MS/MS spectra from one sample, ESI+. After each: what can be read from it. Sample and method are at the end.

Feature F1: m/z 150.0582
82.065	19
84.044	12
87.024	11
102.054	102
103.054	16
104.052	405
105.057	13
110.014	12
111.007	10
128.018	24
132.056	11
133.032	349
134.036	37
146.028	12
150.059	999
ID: Peaks explained: 133.032 C5H9O2S+, 104.052 C4H10NS+, 82.065 C5H8N+. Best structure, with high confidence: Methionine, CSCCC(N)C(=O)O (C5H11NO2S, [M+H]+). (p = 0.91). RT = 29 s.
Possible structures for C5H11NO2S [M+H]+ (probability): Methionine, CSCCC(N)C(=O)O, p=91%; something else, p=9%

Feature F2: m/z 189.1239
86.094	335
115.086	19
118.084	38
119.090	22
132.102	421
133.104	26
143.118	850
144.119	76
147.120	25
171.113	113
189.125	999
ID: The precursor loses CH2O2 (formic acid (or H2O + CO)) to 143.118. C8H16N2O3, seen as [M+H]+. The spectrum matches Gly-Leu, CC(C)CC(NC(=O)CN)C(=O)O (MSI level 2). A positional isomer or stereoisomer could give the same spectrum. RT = 68 s

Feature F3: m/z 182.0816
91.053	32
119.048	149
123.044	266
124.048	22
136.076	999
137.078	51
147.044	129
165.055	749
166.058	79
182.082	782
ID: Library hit: Tyrosine; C9H11NO3; [M+H]+; Oc1ccc(CC(N)C(=O)O)cc1. RT = 22 s

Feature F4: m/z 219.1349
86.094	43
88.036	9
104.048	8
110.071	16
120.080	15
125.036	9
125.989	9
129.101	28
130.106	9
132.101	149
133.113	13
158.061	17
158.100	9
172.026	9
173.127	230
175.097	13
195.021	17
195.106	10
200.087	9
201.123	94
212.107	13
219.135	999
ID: Fragments: 201.123 C9H17N2O3+, 173.127 C8H17N2O2+, 132.101 C6H14NO2+. Likely formula C9H18N2O4 ([M+H]+, ion C9H19N2O4+). (p = 0.93). RT = 76 s.
Possible structures for C9H18N2O4 [M+H]+ (probability): Serylleucine, CC(C)CC(NC(=O)C(N)CO)C(=O)O, p=20%; CC(C)CC(NC(=O)C(O)CN)C(=O)O, p=14%; something else, p=66%

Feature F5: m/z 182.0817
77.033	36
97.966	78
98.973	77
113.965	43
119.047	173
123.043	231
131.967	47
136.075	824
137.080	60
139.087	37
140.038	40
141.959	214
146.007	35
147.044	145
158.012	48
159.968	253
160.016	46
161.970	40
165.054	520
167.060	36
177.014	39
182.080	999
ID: Main product ions: 165.054 C9H9O3+, 147.044 C9H7O2+, 136.075 C8H10NO+. Composition C9H12NO3+; not identified further. Possibly formed in the source. (p = 1.00). RT = 50 s

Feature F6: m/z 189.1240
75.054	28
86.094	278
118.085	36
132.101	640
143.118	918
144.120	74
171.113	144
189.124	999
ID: Composition C8H17N2O3+; not identified further. (p = 1.00). RT = 78 s

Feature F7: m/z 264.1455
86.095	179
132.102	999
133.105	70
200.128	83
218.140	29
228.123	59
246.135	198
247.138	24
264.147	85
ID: Likely formula C11H21NO6 ([M+H]+, ion C11H22NO6+). (p = 0.98). RT = 27 s.
Possible structures for C11H21NO6 [M+H]+ (probability): CC(C)CC(NCC(=O)C(O)C(O)CO)C(=O)O, p=8%; CC(C)CC(NC1OC(CO)C(O)C1O)C(=O)O (in silico), p=3%; CC(C)CC(NC(=O)CC(O)C(O)CO)C(=O)O (in silico), p=3%; something else, p=86%

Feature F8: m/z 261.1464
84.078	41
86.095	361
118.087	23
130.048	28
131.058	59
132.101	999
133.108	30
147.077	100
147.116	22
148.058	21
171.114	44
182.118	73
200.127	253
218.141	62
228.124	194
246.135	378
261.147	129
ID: Assigned ions: 200.127 C10H18NO3+, 132.101 C6H14NO2+. Likely formula C11H20N2O5 ([M+H]+, ion C11H21N2O5+). (p = 0.93). RT = 39 s.
Possible structures for C11H20N2O5 [M+H]+ (probability): gamma-Glutamylleucine, CC(C)CC(NC(=O)CCC(N)C(=O)O)C(=O)O, p=22%; gamma-Glu-Ile, CCC(C)C(NC(=O)CCC(N)C(=O)O)C(=O)O, p=9%; 2-[[(4S)-4-amino-4-carboxybutanoyl]amino]hexanoic acid, CCCCC(NC(=O)CCC(N)C(=O)O)C(=O)O, p=5%; Glu-Leu, CC(C)CC(NC(=O)C(N)CCC(=O)O)C(=O)O, p=4%; something else, p=60%

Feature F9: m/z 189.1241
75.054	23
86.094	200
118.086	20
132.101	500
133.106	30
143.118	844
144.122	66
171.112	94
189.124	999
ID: Main product ions: 171.112 C8H15N2O2+, 143.118 C7H15N2O+, 132.101 C6H14NO2+. Composition C8H17N2O3+; not identified further. (p = 1.00). RT = 79 s

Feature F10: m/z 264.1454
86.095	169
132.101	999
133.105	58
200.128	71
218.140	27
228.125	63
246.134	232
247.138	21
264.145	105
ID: Peaks explained: 246.134 C11H20NO5+, 200.128 C10H18NO3+, 132.101 C6H14NO2+. Likely formula C11H21NO6 ([M+H]+, ion C11H22NO6+). (p = 0.98). RT = 25 s.
Possible structures for C11H21NO6 [M+H]+ (probability): CC(C)CC(NCC(=O)C(O)C(O)CO)C(=O)O, p=8%; CC(C)CC(NC1OC(CO)C(O)C1O)C(=O)O (in silico), p=3%; CC(C)CC(NC(=O)CC(O)C(O)CO)C(=O)O (in silico), p=3%; something else, p=86%

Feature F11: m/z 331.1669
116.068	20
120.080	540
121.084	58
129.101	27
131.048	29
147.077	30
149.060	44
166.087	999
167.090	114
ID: Composition C18H23N2O4+; not identified further. Class: Carboxylic acids and derivatives. (p = 1.00). RT = 55 s

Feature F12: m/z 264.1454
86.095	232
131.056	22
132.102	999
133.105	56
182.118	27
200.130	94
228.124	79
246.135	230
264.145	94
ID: Main product ions: 246.135 C11H20NO5+, 228.124 C11H18NO4+, 132.102 C6H14NO2+. Likely formula C11H21NO6 ([M+H]+, ion C11H22NO6+). (p = 0.98). RT = 25 s.
Possible structures for C11H21NO6 [M+H]+ (probability): CC(C)CC(NCC(=O)C(O)C(O)CO)C(=O)O, p=8%; CC(C)CC(NC1OC(CO)C(O)C1O)C(=O)O (in silico), p=3%; CC(C)CC(NC(=O)CC(O)C(O)CO)C(=O)O (in silico), p=3%; something else, p=86%

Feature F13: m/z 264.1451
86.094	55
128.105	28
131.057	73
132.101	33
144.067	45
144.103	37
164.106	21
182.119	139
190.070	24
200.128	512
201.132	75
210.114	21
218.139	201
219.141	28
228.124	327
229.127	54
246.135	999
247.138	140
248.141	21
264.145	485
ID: Likely formula C11H21NO6 ([M+H]+, ion C11H22NO6+). (p = 0.99). RT = 43 s.
Possible structures for C11H21NO6 [M+H]+ (probability): CC(C)CC(NCC(=O)C(O)C(O)CO)C(=O)O, p=19%; CC(C)CC(NCC1(O)OCC(O)C1O)C(=O)O (in silico), p=11%; CCC(C)C(NCC(=O)C(O)C(O)CO)C(=O)O, p=4%; something else, p=66%

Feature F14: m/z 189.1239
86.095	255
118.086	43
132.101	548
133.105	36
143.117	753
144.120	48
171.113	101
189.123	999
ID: Composition C8H17N2O3+; not identified further. (p = 1.00). RT = 81 s

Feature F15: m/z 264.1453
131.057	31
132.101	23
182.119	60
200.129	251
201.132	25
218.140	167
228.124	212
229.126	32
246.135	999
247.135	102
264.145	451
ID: Peaks explained: 246.135 C11H20NO5+, 228.124 C11H18NO4+. Likely formula C11H21NO6 ([M+H]+, ion C11H22NO6+). Class: Carboxylic acids and derivatives. (p = 0.99). RT = 47 s.
Possible structures for C11H21NO6 [M+H]+ (probability): CC(C)CC(NCC(=O)C(O)C(O)CO)C(=O)O, p=19%; CC(C)CC(NCC1(O)OCC(O)C1O)C(=O)O (in silico), p=11%; CCC(C)C(NCC(=O)C(O)C(O)CO)C(=O)O, p=4%; something else, p=66%

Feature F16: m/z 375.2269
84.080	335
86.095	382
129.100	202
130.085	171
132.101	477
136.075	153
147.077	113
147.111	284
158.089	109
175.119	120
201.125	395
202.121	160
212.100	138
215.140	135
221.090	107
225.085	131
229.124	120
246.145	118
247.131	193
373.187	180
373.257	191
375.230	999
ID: No annotation. RT = 40 s

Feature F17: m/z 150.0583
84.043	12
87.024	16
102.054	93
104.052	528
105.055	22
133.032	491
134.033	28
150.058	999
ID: Best structure, with high confidence: Methionine, CSCCC(N)C(=O)O (C5H11NO2S, [M+H]+). (p = 0.91). RT = 21 s.
Possible structures for C5H11NO2S [M+H]+ (probability): Methionine, CSCCC(N)C(=O)O, p=91%; something else, p=9%

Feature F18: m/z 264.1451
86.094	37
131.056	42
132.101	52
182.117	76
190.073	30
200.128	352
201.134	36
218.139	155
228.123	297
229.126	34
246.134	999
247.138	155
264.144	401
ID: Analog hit: a known compound | CC(C)CC(NC(C=O)C(O)C(O)C(O)CO)C(=O)O | [M+H]+ | delta -30.0106 | -CH2O. 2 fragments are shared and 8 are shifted. That gives C11H21NO6 ([M+H]+). Treat the relationship as a lead only. RT = 46 s

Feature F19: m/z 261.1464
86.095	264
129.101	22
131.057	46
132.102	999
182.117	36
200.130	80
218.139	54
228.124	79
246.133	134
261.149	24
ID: Likely formula C11H20N2O5 ([M+H]+, ion C11H21N2O5+). (p = 0.96). RT = 38 s.
Possible structures for C11H20N2O5 [M+H]+ (probability): gamma-Glutamylleucine, CC(C)CC(NC(=O)CCC(N)C(=O)O)C(=O)O, p=22%; gamma-Glu-Ile, CCC(C)C(NC(=O)CCC(N)C(=O)O)C(=O)O, p=9%; 2-[[(4S)-4-amino-4-carboxybutanoyl]amino]hexanoic acid, CCCCC(NC(=O)CCC(N)C(=O)O)C(=O)O, p=5%; Glu-Leu, CC(C)CC(NC(=O)C(N)CCC(=O)O)C(=O)O, p=4%; something else, p=60%

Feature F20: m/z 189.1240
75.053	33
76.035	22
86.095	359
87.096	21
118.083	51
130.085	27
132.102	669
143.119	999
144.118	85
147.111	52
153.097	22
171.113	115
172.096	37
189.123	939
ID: Fragment formulas: 171.113 C8H15N2O2+, 143.119 C7H15N2O+, 132.102 C6H14NO2+. Composition C8H17N2O3+; not identified further. (p = 1.00). RT = 66 s

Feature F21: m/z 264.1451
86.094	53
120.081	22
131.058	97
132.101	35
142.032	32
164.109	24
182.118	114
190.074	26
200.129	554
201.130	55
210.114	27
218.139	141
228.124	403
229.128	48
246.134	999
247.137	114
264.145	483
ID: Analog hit: a known compound | CC(C)CC(NC(C=O)C(O)C(O)C(O)CO)C(=O)O | [M+H]+ | delta -30.0106 | -CH2O. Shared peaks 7, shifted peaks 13. Ion C11H22NO6+, neutral C11H21NO6. The link is tentative. RT = 48 s

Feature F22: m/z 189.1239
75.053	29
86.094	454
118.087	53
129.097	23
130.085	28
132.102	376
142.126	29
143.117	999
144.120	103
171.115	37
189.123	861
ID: Peaks explained: 143.117 C7H15N2O+, 132.102 C6H14NO2+. Putatively Gly-Leu (C8H16N2O3, [M+H]+): N(C(=O)CN)C(CC(C)C)C(=O)O The isomer Gly-Ile (CCC(C)C(NC(=O)CN)C(=O)O) fits about as well. RT = 65 s

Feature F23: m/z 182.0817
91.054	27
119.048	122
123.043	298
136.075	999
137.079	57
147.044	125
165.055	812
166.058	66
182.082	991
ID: Neutral losses: H3N (ammonia) to 165.055, CH2O2 (formic acid (or H2O + CO)) to 136.075. Marker ions: 136.075 tyrosine immonium, 91.054 benzyl/tropylium. Neutral formula C9H11NO3 ([M+H]+); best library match Tyrosine, SMILES NC(Cc1ccc(O)cc1)C(=O)O. RT = 21 s

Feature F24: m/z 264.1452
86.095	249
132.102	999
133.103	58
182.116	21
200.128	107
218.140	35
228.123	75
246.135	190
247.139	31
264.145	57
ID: Likely formula C11H21NO6 ([M+H]+, ion C11H22NO6+). Class: Carboxylic acids and derivatives. (p = 0.98). RT = 24 s.
Possible structures for C11H21NO6 [M+H]+ (probability): CC(C)CC(NCC(=O)C(O)C(O)CO)C(=O)O, p=8%; CC(C)CC(NC1OC(CO)C(O)C1O)C(=O)O (in silico), p=3%; CC(C)CC(NC(=O)CC(O)C(O)CO)C(=O)O (in silico), p=3%; something else, p=86%

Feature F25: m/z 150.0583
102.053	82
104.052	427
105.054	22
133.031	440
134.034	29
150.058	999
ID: Fragments: 133.031 C5H9O2S+, 104.052 C4H10NS+. Best structure, with high confidence: Methionine, CSCCC(N)C(=O)O (C5H11NO2S, [M+H]+). Class: Carboxylic acids and derivatives. (p = 0.91). RT = 22 s.
Possible structures for C5H11NO2S [M+H]+ (probability): Methionine, CSCCC(N)C(=O)O, p=91%; something else, p=9%

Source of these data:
Species: Mus musculus
Mass spectrometer: maXis
Genotype: Iga knockout
Material: feces
Method: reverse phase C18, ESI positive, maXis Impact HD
Treatment: high-fat diet
Strain: C57Bl/6
Antibiotics: none
Extract: ethanol-water (9:1)
Time: 6 months
Health: obese no IgA
Dataset: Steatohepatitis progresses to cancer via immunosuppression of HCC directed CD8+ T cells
